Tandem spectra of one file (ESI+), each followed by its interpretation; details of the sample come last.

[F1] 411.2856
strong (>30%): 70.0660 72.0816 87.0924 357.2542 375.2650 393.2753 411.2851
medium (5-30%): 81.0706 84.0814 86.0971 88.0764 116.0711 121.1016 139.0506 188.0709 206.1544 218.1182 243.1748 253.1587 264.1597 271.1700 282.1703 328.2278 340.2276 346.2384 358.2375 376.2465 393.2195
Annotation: Likely formula C22H38N2O5 ([M+H]+, ion C22H39N2O5+). Confidence 0.80. Retention 609 s.
Fragment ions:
- 70.0660 C4H8N+
- 72.0816 C4H10N+
- 81.0706 C6H9+
- 84.0814 C5H10N+
- 86.0971 C5H12N+
- 87.0924 C4H11N2+
- 88.0764 C4H10NO+
- 116.0711 C5H10NO2+
- 121.1016 C9H13+
- 139.0506 C6H7N2O2+
- 188.0709 C11H10NO2+
- 206.1544 C13H20NO+
- 218.1182 C13H16NO2+
- 264.1597 C15H22NO3+
- 282.1703 C15H24NO4+
- 328.2278 C21H30NO2+
- 340.2276 C22H30NO2+
- 346.2384 C21H32NO3+
- 357.2542 C22H33N2O2+
- 375.2650 C22H35N2O3+
- 393.2753 C22H37N2O4+
- 411.2851 precursor

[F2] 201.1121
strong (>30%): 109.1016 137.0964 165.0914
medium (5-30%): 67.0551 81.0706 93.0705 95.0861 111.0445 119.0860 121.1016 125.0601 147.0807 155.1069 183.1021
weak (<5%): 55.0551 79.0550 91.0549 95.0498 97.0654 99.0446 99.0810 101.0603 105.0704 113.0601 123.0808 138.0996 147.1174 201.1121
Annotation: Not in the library, but it fragments like Azelaic acid (O=C(O)CCCCCCCC(=O)O) offset by +12.0000 = +C. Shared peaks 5, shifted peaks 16. Ion C10H17O4+, neutral C10H16O4. The formula is firmer than the structure. Retention 609 s.
Fragment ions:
- 55.0551 C4H7+
- 67.0551 C5H7+
- 79.0550 C6H7+
- 81.0706 C6H9+
- 91.0549 C7H7+
- 93.0705 C7H9+
- 95.0498 C6H7O+
- 95.0861 C7H11+
- 97.0654 C6H9O+
- 99.0446 C5H7O2+
- 105.0704 C8H9+
- 109.1016 C8H13+
- 119.0860 C9H11+
- 121.1016 C9H13+
- 123.0808 C8H11O+
- 137.0964 C9H13O+
- 147.0807 C10H11O+
- 155.1069 C9H15O2+
- 165.0914 C10H13O2+
- 183.1021 C10H15O3+
- 201.1121 precursor

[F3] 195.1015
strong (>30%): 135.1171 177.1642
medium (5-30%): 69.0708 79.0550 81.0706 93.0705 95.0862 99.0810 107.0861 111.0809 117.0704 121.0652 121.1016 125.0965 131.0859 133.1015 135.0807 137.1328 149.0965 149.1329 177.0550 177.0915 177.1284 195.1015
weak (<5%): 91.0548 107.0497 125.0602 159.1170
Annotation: The ion is C11H15O3+. Confidence 1.00. Retention 610 s.
Fragment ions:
- 69.0708 C5H9+
- 79.0550 C6H7+
- 81.0706 C6H9+
- 93.0705 C7H9+
- 95.0862 C7H11+
- 99.0810 C6H11O+
- 107.0497 C7H7O+
- 107.0861 C8H11+
- 111.0809 C7H11O+
- 117.0704 C9H9+
- 121.0652 C8H9O+
- 121.1016 C9H13+
- 125.0602 C7H9O2+
- 125.0965 C8H13O+
- 131.0859 C10H11+
- 133.1015 C10H13+
- 135.0807 C9H11O+
- 149.0965 C10H13O+
- 177.0915 C11H13O2+
- 195.1015 precursor

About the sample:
Source: Mus musculus
Instrument: Q-Exactive
Study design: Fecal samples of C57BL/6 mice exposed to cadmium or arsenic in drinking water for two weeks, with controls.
Material: feces
Strain: C57BL/6
Method: nanoLC Q-Exactive positive DDA
Medium: drinking water
Time: 2 weeks exposure
Title: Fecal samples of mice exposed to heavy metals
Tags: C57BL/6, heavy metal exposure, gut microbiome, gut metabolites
